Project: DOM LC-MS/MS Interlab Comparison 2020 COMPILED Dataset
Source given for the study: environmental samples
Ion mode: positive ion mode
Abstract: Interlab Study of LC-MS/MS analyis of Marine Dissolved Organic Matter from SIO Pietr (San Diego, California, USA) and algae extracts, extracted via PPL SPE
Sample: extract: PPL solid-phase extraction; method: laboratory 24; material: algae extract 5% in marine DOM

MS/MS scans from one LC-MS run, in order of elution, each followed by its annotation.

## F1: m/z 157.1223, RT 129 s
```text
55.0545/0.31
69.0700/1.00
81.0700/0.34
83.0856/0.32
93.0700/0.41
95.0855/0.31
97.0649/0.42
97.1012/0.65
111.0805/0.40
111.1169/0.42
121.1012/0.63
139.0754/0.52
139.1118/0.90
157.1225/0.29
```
Likely formula C9H16O2 ([M+H]+, ion C9H17O2+). Likely class: Lactones. (p = 0.94).
Peak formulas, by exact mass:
- m/z 157.1225 precursor
- m/z 139.1118 C9H15O+ (loss of H2O)
- m/z 121.1012 C9H13+ (loss of 2 H2O)
- m/z 111.1169 C8H15+ (loss of CH2O2)
- m/z 111.0805 C7H11O+ (loss of C2H6O)
- m/z 97.1012 C7H13+ (loss of C2H4O2)
- m/z 97.0649 C6H9O+ (loss of C3H8O)
- m/z 95.0855 C7H11+ (loss of C2H6O2)
- m/z 93.0700 C7H9+ (loss of C2H8O2)
- m/z 83.0856 C6H11+ (loss of C3H6O2)
- m/z 81.0700 C6H9+ (loss of C3H8O2)
- m/z 69.0700 C5H9+ (loss of C4H8O2)
- m/z 55.0545 C4H7+
Candidates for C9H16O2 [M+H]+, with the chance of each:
- Hept-trans-2-en-1-yl acetate, CCCCC=CCOC(C)=O: 3%
- hex-2-en-1-yl propanoate, CCCC=CCOC(=O)CC: 3%
- Delta-nonalactone, CCCCC1CCCC(=O)O1: 3%
- Allyl hexanoate, C=CCOC(=O)CCCCC: 3%
- other: 88%

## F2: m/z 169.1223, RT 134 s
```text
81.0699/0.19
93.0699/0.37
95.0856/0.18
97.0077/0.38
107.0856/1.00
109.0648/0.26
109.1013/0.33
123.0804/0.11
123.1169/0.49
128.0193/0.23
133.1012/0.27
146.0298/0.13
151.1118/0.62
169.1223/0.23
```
Likely formula C10H16O2 ([M+H]+, ion C10H17O2+). (p = 0.94).
Peak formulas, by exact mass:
- m/z 169.1223 precursor
- m/z 151.1118 C10H15O+ (loss of H2O)
- m/z 133.1012 C10H13+ (loss of 2 H2O)
- m/z 123.1169 C9H15+ (loss of CH2O2)
- m/z 123.0804 C8H11O+ (loss of C2H6O)
- m/z 109.1013 C8H13+ (loss of C2H4O2)
- m/z 109.0648 C7H9O+ (loss of C3H8O)
- m/z 107.0856 C8H11+ (loss of C2H6O2)
- m/z 95.0856 C7H11+ (loss of C3H6O2)
- m/z 93.0699 C7H9+ (loss of C3H8O2)
- m/z 81.0699 C6H9+ (loss of C4H8O2)

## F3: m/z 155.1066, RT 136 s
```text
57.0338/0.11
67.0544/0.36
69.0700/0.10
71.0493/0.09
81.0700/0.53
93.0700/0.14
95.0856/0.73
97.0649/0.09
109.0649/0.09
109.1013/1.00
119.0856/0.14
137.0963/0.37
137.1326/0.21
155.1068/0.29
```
Composition C9H15O2+; not identified further. (p = 1.00).
Peak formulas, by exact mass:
- m/z 155.1068 precursor
- m/z 137.0963 C9H13O+ (loss of H2O)
- m/z 119.0856 C9H11+ (loss of 2 H2O)
- m/z 109.1013 C8H13+ (loss of CH2O2)
- m/z 109.0649 C7H9O+ (loss of C2H6O)
- m/z 97.0649 C6H9O+ (loss of C3H6O)
- m/z 95.0856 C7H11+ (loss of C2H4O2)
- m/z 93.0700 C7H9+ (loss of C2H6O2)
- m/z 81.0700 C6H9+ (loss of C3H6O2)
- m/z 71.0493 C4H7O+ (loss of C5H8O)
- m/z 69.0700 C5H9+ (loss of C4H6O2)
- m/z 67.0544 C5H7+ (loss of C4H8O2)
- m/z 57.0338 C3H5O+ (loss of C6H10O)

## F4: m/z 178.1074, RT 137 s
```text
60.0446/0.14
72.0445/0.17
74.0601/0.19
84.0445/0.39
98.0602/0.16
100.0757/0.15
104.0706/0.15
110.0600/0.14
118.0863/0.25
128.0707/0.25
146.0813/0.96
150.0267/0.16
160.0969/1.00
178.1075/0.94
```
Likely formula C7H15NO4 ([M+H]+, ion C7H16NO4+). Likely class: Organooxygen compounds. (p = 0.95).
Peak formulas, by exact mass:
- m/z 178.1075 precursor
- m/z 160.0969 C7H14NO3+ (loss of H2O)
- m/z 146.0813 C6H12NO3+ (loss of CH4O)
- m/z 128.0707 C6H10NO2+ (loss of CH6O2)
- m/z 118.0863 C5H12NO2+ (loss of C2H4O2)
- m/z 110.0600 C6H8NO+ (loss of CH8O3)
- m/z 104.0706 C4H10NO2+ (loss of C3H6O2)
- m/z 100.0757 C5H10NO+ (loss of C2H6O3)
- m/z 98.0602 C5H8NO+ (loss of C2H8O3)
- m/z 84.0445 C4H6NO+ (loss of C3H10O3)
- m/z 74.0601 C3H8NO+
- m/z 72.0445 C3H6NO+
- m/z 60.0446 C2H6NO+

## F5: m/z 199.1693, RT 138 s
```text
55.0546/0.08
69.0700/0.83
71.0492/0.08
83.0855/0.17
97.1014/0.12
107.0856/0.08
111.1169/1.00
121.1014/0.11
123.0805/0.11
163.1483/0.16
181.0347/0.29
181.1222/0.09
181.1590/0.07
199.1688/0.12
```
Composition C12H23O2+; not identified further. (p = 1.00).
Peak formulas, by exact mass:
- m/z 199.1688 precursor
- m/z 181.1590 C12H21O+ (loss of H2O)
- m/z 163.1483 C12H19+ (loss of 2 H2O)
- m/z 121.1014 C9H13+ (loss of C3H10O2)
- m/z 111.1169 C8H15+ (loss of C4H8O2)
- m/z 107.0856 C8H11+ (loss of C4H12O2)
- m/z 97.1014 C7H13+
- m/z 83.0855 C6H11+
- m/z 71.0492 C4H7O+
- m/z 69.0700 C5H9+
- m/z 55.0546 C4H7+

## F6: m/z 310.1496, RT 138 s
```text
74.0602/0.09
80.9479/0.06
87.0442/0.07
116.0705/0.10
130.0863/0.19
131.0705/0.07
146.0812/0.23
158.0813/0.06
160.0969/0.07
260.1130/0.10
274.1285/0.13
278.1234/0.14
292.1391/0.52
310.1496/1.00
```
Likely formula C12H23NO8 ([M+H]+, ion C12H24NO8+). Likely class: Organooxygen compounds. (p = 0.94).
Peak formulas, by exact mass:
- m/z 310.1496 precursor
- m/z 292.1391 C12H22NO7+ (loss of H2O)
- m/z 278.1234 C11H20NO7+ (loss of CH4O)
- m/z 274.1285 C12H20NO6+ (loss of 2 H2O)
- m/z 260.1130 C11H18NO6+ (loss of CH6O2)
- m/z 160.0969 C7H14NO3+
- m/z 158.0813 C7H12NO3+
- m/z 146.0812 C6H12NO3+
- m/z 131.0705 C6H11O3+
- m/z 130.0863 C6H12NO2+
- m/z 116.0705 C5H10NO2+
- m/z 87.0442 C4H7O2+
- m/z 74.0602 C3H8NO+

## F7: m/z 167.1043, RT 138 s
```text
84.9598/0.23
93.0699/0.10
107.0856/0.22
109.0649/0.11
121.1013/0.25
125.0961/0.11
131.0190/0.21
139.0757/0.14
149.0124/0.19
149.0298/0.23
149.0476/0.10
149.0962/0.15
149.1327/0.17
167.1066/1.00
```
Composition C10H15O2+; not identified further. (p = 0.92).
Peak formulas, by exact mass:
- m/z 167.1066 precursor
- m/z 149.0962 C10H13O+ (loss of H2O)
- m/z 139.0757 C8H11O2+ (loss of C2H4)
- m/z 125.0961 C8H13O+ (loss of C2H2O)
- m/z 121.1013 C9H13+ (loss of CH2O2)
- m/z 109.0649 C7H9O+ (loss of C3H6O)
- m/z 107.0856 C8H11+ (loss of C2H4O2)
- m/z 93.0699 C7H9+ (loss of C3H6O2)

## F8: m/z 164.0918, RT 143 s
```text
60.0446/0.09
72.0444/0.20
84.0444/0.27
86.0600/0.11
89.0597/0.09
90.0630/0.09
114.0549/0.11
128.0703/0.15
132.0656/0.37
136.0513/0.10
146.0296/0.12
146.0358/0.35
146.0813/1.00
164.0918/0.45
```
Likely formula C6H13NO4 ([M+H]+, ion C6H14NO4+). (p = 0.94).
Peak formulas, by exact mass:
- m/z 164.0918 precursor
- m/z 146.0813 C6H12NO3+ (loss of H2O)
- m/z 132.0656 C5H10NO3+ (loss of CH4O)
- m/z 128.0703 C6H10NO2+ (loss of 2 H2O)
- m/z 114.0549 C5H8NO2+ (loss of CH6O2)
- m/z 89.0597 C4H9O2+ (loss of C2H5NO2)
- m/z 86.0600 C4H8NO+ (loss of C2H6O3)
- m/z 84.0444 C4H6NO+ (loss of C2H8O3)
- m/z 72.0444 C3H6NO+ (loss of C3H8O3)
- m/z 60.0446 C2H6NO+

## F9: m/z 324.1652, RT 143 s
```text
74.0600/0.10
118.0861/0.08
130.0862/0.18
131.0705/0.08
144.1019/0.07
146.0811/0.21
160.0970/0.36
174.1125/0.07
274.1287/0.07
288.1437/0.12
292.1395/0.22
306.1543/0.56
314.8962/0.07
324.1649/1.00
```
Likely formula C13H25NO8 ([M+H]+, ion C13H26NO8+). Likely class: Organooxygen compounds. (p = 0.93).
Peak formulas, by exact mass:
- m/z 324.1649 precursor
- m/z 306.1543 C13H24NO7+ (loss of H2O)
- m/z 292.1395 C12H22NO7+ (loss of CH4O)
- m/z 288.1437 C13H22NO6+ (loss of 2 H2O)
- m/z 274.1287 C12H20NO6+ (loss of CH6O2)
- m/z 174.1125 C8H16NO3+
- m/z 160.0970 C7H14NO3+
- m/z 146.0811 C6H12NO3+
- m/z 144.1019 C7H14NO2+
- m/z 131.0705 C6H11O3+
- m/z 130.0862 C6H12NO2+
- m/z 118.0861 C5H12NO2+
- m/z 74.0600 C3H8NO+

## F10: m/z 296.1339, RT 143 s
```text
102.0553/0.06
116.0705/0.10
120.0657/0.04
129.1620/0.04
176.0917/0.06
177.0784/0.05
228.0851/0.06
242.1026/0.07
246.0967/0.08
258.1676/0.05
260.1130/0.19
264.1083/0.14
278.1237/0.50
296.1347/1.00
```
Likely formula C11H21NO8 ([M+H]+, ion C11H22NO8+). (p = 0.93).
Peak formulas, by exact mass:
- m/z 296.1347 precursor
- m/z 278.1237 C11H20NO7+ (loss of H2O)
- m/z 264.1083 C10H18NO7+ (loss of CH4O)
- m/z 260.1130 C11H18NO6+ (loss of 2 H2O)
- m/z 246.0967 C10H16NO6+ (loss of CH6O2)
- m/z 242.1026 C11H16NO5+ (loss of 3 H2O)
- m/z 176.0917 C7H14NO4+
- m/z 120.0657 C4H10NO3+
- m/z 116.0705 C5H10NO2+
- m/z 102.0553 C4H8NO2+

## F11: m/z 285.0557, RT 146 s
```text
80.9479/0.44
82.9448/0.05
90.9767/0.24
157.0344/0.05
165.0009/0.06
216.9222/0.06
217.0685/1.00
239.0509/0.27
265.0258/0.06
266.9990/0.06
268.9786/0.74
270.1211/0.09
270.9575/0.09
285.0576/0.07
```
No annotation.

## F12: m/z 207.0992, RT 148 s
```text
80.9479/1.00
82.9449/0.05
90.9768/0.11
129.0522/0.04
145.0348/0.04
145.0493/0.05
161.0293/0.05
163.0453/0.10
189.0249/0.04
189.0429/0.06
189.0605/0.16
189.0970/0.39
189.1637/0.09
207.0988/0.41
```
Not annotated.

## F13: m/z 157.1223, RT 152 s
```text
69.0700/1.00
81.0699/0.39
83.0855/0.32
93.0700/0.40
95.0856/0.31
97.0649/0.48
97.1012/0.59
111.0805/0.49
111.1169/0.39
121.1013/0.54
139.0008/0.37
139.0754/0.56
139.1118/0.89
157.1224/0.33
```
Likely formula C9H16O2 ([M+H]+, ion C9H17O2+). (p = 0.93).
Peak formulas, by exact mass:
- m/z 157.1224 precursor
- m/z 139.1118 C9H15O+ (loss of H2O)
- m/z 121.1013 C9H13+ (loss of 2 H2O)
- m/z 111.1169 C8H15+ (loss of CH2O2)
- m/z 111.0805 C7H11O+ (loss of C2H6O)
- m/z 97.1012 C7H13+ (loss of C2H4O2)
- m/z 97.0649 C6H9O+ (loss of C3H8O)
- m/z 95.0856 C7H11+ (loss of C2H6O2)
- m/z 93.0700 C7H9+ (loss of C2H8O2)
- m/z 83.0855 C6H11+ (loss of C3H6O2)
- m/z 81.0699 C6H9+ (loss of C3H8O2)
- m/z 69.0700 C5H9+ (loss of C4H8O2)
Candidates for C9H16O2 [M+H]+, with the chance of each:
- Delta-nonalactone, CCCCC1CCCC(=O)O1: 10%
- other: 90%

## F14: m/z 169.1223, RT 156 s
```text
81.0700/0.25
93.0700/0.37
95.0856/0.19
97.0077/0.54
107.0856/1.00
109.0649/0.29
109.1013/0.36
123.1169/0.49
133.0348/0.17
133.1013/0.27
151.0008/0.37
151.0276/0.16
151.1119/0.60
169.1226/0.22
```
Likely formula C10H16O2 ([M+H]+, ion C10H17O2+). (p = 0.94).
Peak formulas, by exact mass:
- m/z 169.1226 precursor
- m/z 151.1119 C10H15O+ (loss of H2O)
- m/z 133.1013 C10H13+ (loss of 2 H2O)
- m/z 123.1169 C9H15+ (loss of CH2O2)
- m/z 109.1013 C8H13+ (loss of C2H4O2)
- m/z 109.0649 C7H9O+ (loss of C3H8O)
- m/z 107.0856 C8H11+ (loss of C2H6O2)
- m/z 95.0856 C7H11+ (loss of C3H6O2)
- m/z 93.0700 C7H9+ (loss of C3H8O2)
- m/z 81.0700 C6H9+ (loss of C4H8O2)

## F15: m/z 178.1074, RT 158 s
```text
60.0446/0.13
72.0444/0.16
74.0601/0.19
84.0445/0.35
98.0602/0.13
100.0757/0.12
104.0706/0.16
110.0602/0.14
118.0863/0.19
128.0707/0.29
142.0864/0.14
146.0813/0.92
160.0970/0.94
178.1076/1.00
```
Likely formula C7H15NO4 ([M+H]+, ion C7H16NO4+). Likely class: Organooxygen compounds. (p = 0.95).
Peak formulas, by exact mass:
- m/z 178.1076 precursor
- m/z 160.0970 C7H14NO3+ (loss of H2O)
- m/z 146.0813 C6H12NO3+ (loss of CH4O)
- m/z 142.0864 C7H12NO2+ (loss of 2 H2O)
- m/z 128.0707 C6H10NO2+ (loss of CH6O2)
- m/z 118.0863 C5H12NO2+ (loss of C2H4O2)
- m/z 110.0602 C6H8NO+ (loss of CH8O3)
- m/z 104.0706 C4H10NO2+ (loss of C3H6O2)
- m/z 100.0757 C5H10NO+ (loss of C2H6O3)
- m/z 98.0602 C5H8NO+ (loss of C2H8O3)
- m/z 84.0445 C4H6NO+ (loss of C3H10O3)
- m/z 74.0601 C3H8NO+
- m/z 72.0444 C3H6NO+
- m/z 60.0446 C2H6NO+

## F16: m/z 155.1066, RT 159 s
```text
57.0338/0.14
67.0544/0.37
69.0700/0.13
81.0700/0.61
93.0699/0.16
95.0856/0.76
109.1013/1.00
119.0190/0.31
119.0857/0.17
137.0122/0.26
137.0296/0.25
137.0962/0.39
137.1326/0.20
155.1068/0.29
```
Likely formula C9H14O2 ([M+H]+, ion C9H15O2+). (p = 0.80).
Peak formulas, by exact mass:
- m/z 155.1068 precursor
- m/z 137.0962 C9H13O+ (loss of H2O)
- m/z 119.0857 C9H11+ (loss of 2 H2O)
- m/z 109.1013 C8H13+ (loss of CH2O2)
- m/z 95.0856 C7H11+ (loss of C2H4O2)
- m/z 93.0699 C7H9+ (loss of C2H6O2)
- m/z 81.0700 C6H9+ (loss of C3H6O2)
- m/z 69.0700 C5H9+ (loss of C4H6O2)
- m/z 67.0544 C5H7+ (loss of C4H8O2)
- m/z 57.0338 C3H5O+ (loss of C6H10O)
Candidates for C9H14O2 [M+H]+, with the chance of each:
- 5-pent-1-enyloxolan-2-one, CCCC=CC1CCC(=O)O1: 17%
- other: 83%

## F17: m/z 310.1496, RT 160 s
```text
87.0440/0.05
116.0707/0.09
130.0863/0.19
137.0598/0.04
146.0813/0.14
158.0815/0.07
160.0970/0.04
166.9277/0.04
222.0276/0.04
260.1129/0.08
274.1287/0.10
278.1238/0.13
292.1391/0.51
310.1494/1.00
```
Likely formula C12H23NO8 ([M+H]+, ion C12H24NO8+). Likely class: Organooxygen compounds. (p = 0.95).
Peak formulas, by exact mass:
- m/z 310.1494 precursor
- m/z 292.1391 C12H22NO7+ (loss of H2O)
- m/z 278.1238 C11H20NO7+ (loss of CH4O)
- m/z 274.1287 C12H20NO6+ (loss of 2 H2O)
- m/z 260.1129 C11H18NO6+ (loss of CH6O2)
- m/z 160.0970 C7H14NO3+
- m/z 158.0815 C7H12NO3+
- m/z 146.0813 C6H12NO3+
- m/z 137.0598 C8H9O2+
- m/z 130.0863 C6H12NO2+
- m/z 116.0707 C5H10NO2+
- m/z 87.0440 C4H7O2+

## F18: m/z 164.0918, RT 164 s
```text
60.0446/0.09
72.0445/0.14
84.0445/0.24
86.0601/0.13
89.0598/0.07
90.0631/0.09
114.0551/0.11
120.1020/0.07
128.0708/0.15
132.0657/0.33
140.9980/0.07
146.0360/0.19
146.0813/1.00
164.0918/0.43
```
Likely formula C6H13NO4 ([M+H]+, ion C6H14NO4+). (p = 0.94).
Peak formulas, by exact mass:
- m/z 164.0918 precursor
- m/z 146.0813 C6H12NO3+ (loss of H2O)
- m/z 132.0657 C5H10NO3+ (loss of CH4O)
- m/z 128.0708 C6H10NO2+ (loss of 2 H2O)
- m/z 120.1020 C5H14NO2+ (loss of CO2)
- m/z 114.0551 C5H8NO2+ (loss of CH6O2)
- m/z 89.0598 C4H9O2+ (loss of C2H5NO2)
- m/z 86.0601 C4H8NO+ (loss of C2H6O3)
- m/z 84.0445 C4H6NO+ (loss of C2H8O3)
- m/z 72.0445 C3H6NO+ (loss of C3H8O3)
- m/z 60.0446 C2H6NO+

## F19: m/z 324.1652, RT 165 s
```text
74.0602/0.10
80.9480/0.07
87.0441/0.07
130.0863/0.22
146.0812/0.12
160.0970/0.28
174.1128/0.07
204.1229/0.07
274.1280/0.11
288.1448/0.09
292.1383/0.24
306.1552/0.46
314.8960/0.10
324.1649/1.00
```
Likely formula C13H25NO8 ([M+H]+, ion C13H26NO8+). (p = 0.92).
Peak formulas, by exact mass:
- m/z 324.1649 precursor
- m/z 306.1552 C13H24NO7+ (loss of H2O)
- m/z 292.1383 C12H22NO7+ (loss of CH4O)
- m/z 288.1448 C13H22NO6+ (loss of 2 H2O)
- m/z 274.1280 C12H20NO6+ (loss of CH6O2)
- m/z 204.1229 C9H18NO4+
- m/z 174.1128 C8H16NO3+
- m/z 160.0970 C7H14NO3+
- m/z 146.0812 C6H12NO3+
- m/z 130.0863 C6H12NO2+
- m/z 87.0441 C4H7O2+
- m/z 74.0602 C3H8NO+

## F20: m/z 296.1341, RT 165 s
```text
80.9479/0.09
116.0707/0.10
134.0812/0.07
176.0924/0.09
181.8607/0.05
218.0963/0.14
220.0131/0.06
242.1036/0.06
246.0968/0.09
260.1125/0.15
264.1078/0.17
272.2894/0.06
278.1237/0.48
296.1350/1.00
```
Likely formula C11H21NO8 ([M+H]+, ion C11H22NO8+). (p = 0.92).
Peak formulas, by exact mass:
- m/z 296.1350 precursor
- m/z 278.1237 C11H20NO7+ (loss of H2O)
- m/z 264.1078 C10H18NO7+ (loss of CH4O)
- m/z 260.1125 C11H18NO6+ (loss of 2 H2O)
- m/z 246.0968 C10H16NO6+ (loss of CH6O2)
- m/z 176.0924 C7H14NO4+
- m/z 134.0812 C5H12NO3+
- m/z 116.0707 C5H10NO2+

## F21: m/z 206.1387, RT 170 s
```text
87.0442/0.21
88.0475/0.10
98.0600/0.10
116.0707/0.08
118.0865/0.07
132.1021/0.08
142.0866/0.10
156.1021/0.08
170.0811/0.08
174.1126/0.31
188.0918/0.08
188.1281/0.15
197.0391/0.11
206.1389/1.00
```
Composition C9H20NO4+; not identified further. (p = 1.00).
Peak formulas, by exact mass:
- m/z 206.1389 precursor
- m/z 188.1281 C9H18NO3+ (loss of H2O)
- m/z 174.1126 C8H16NO3+ (loss of CH4O)
- m/z 156.1021 C8H14NO2+ (loss of CH6O2)
- m/z 142.0866 C7H12NO2+ (loss of C2H8O2)
- m/z 132.1021 C6H14NO2+ (loss of C3H6O2)
- m/z 118.0865 C5H12NO2+ (loss of C4H8O2)
- m/z 116.0707 C5H10NO2+ (loss of C4H10O2)
- m/z 98.0600 C5H8NO+
- m/z 87.0442 C4H7O2+

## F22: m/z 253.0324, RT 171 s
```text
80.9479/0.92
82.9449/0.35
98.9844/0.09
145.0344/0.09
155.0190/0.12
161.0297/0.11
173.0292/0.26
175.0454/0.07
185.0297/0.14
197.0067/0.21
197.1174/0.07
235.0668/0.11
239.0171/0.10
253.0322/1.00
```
Unknown.

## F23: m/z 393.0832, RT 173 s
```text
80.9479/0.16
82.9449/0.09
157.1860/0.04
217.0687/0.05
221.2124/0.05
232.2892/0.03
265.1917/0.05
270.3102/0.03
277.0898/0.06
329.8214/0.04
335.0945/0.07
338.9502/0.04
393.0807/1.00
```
No annotation.

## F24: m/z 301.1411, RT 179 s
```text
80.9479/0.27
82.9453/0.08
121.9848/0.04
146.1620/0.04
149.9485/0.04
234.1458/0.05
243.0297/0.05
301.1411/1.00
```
Unassigned.

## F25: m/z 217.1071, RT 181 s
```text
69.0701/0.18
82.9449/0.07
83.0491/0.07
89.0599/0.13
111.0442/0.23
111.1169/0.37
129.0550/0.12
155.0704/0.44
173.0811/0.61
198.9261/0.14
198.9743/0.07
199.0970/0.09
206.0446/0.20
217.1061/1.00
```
Best ion formula, uncertain: C10H17O5+. (p = 0.82).
Peak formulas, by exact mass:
- m/z 217.1061 precursor
- m/z 199.0970 C10H15O4+ (loss of H2O)
- m/z 173.0811 C8H13O4+ (loss of C2H4O)
- m/z 155.0704 C8H11O3+ (loss of C2H6O2)
- m/z 129.0550 C6H9O3+ (loss of C4H8O2)
- m/z 111.1169 C8H15+
- m/z 111.0442 C6H7O2+
- m/z 89.0599 C4H9O2+
- m/z 83.0491 C5H7O+
- m/z 69.0701 C5H9+

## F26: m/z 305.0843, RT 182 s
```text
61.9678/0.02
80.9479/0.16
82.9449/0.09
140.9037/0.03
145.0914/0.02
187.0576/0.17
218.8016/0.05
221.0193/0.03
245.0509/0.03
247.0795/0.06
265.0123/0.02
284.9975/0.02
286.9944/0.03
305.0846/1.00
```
No confident match or formula.

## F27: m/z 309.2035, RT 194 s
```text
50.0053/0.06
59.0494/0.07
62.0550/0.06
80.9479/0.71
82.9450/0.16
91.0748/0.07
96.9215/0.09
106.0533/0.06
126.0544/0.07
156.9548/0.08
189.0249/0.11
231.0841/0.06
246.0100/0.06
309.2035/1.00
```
Unassigned.

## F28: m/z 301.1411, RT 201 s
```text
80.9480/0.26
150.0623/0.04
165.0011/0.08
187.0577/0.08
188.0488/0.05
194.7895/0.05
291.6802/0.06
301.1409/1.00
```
Unknown.

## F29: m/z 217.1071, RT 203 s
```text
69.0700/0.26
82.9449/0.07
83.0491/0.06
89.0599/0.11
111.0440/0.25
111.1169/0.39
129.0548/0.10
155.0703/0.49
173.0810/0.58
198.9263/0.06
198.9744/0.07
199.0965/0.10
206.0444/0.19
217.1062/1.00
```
Likely formula C10H16O5 ([M+H]+, ion C10H17O5+). (p = 0.82).
Peak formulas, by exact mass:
- m/z 217.1062 precursor
- m/z 199.0965 C10H15O4+ (loss of H2O)
- m/z 173.0810 C8H13O4+ (loss of C2H4O)
- m/z 155.0703 C8H11O3+ (loss of C2H6O2)
- m/z 129.0548 C6H9O3+ (loss of C4H8O2)
- m/z 111.1169 C8H15+
- m/z 111.0440 C6H7O2+
- m/z 89.0599 C4H9O2+
- m/z 83.0491 C5H7O+
- m/z 69.0700 C5H9+
Candidates, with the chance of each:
- Lactone G (AA-DEG), O=C1CCCCC(=O)OCCOCCO1 as [M+H]+: 32%
- bis(2-hydroxyethyl) hexanedioate, O=C(CCCCC(=O)OCCO)OCCO as [M+H-H2O]+: 8%
- other: 60%

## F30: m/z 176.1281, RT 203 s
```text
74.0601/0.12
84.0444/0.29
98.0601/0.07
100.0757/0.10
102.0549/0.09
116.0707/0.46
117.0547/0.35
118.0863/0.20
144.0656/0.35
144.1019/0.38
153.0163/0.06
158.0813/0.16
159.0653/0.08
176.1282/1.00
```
Likely formula C8H17NO3 ([M+H]+, ion C8H18NO3+). (p = 0.87).
Peak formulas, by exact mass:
- m/z 176.1282 precursor
- m/z 144.1019 C7H14NO2+ (loss of CH4O)
- m/z 118.0863 C5H12NO2+ (loss of C3H6O)
- m/z 117.0547 C5H9O3+ (loss of C3H9N)
- m/z 116.0707 C5H10NO2+ (loss of C3H8O)
- m/z 102.0549 C4H8NO2+ (loss of C4H10O)
- m/z 100.0757 C5H10NO+ (loss of C3H8O2)
- m/z 98.0601 C5H8NO+ (loss of C3H10O2)
- m/z 84.0444 C4H6NO+ (loss of C4H12O2)
- m/z 74.0601 C3H8NO+

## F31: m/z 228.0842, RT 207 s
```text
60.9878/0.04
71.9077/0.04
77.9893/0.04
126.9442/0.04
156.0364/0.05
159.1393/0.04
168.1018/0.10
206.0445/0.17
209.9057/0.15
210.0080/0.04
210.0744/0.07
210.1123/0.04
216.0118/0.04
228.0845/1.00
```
Unassigned.

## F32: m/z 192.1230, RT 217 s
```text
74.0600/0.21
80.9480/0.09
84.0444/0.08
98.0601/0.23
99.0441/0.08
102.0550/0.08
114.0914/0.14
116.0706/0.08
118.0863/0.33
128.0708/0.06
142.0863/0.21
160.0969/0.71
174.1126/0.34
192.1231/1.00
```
Likely formula C8H17NO4 ([M+H]+, ion C8H18NO4+). (p = 0.93).
Peak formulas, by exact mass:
- m/z 192.1231 precursor
- m/z 174.1126 C8H16NO3+ (loss of H2O)
- m/z 160.0969 C7H14NO3+ (loss of CH4O)
- m/z 142.0863 C7H12NO2+ (loss of CH6O2)
- m/z 128.0708 C6H10NO2+ (loss of C2H8O2)
- m/z 118.0863 C5H12NO2+ (loss of C3H6O2)
- m/z 116.0706 C5H10NO2+ (loss of C3H8O2)
- m/z 114.0914 C6H12NO+ (loss of C2H6O3)
- m/z 102.0550 C4H8NO2+ (loss of C4H10O2)
- m/z 99.0441 C5H7O2+ (loss of C3H11NO2)
- m/z 98.0601 C5H8NO+ (loss of C3H10O3)
- m/z 84.0444 C4H6NO+
- m/z 74.0600 C3H8NO+

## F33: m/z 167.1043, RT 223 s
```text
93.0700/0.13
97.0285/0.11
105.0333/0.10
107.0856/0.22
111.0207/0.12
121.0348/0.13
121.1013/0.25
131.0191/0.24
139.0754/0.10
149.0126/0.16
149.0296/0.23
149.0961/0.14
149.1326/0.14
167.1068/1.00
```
Composition C10H15O2+; not identified further. (p = 0.92).
Peak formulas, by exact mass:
- m/z 167.1068 precursor
- m/z 149.0961 C10H13O+ (loss of H2O)
- m/z 139.0754 C8H11O2+ (loss of C2H4)
- m/z 121.1013 C9H13+ (loss of CH2O2)
- m/z 107.0856 C8H11+ (loss of C2H4O2)
- m/z 105.0333 C7H5O+ (loss of C3H10O)
- m/z 97.0285 C5H5O2+ (loss of C5H10)
- m/z 93.0700 C7H9+ (loss of C3H6O2)
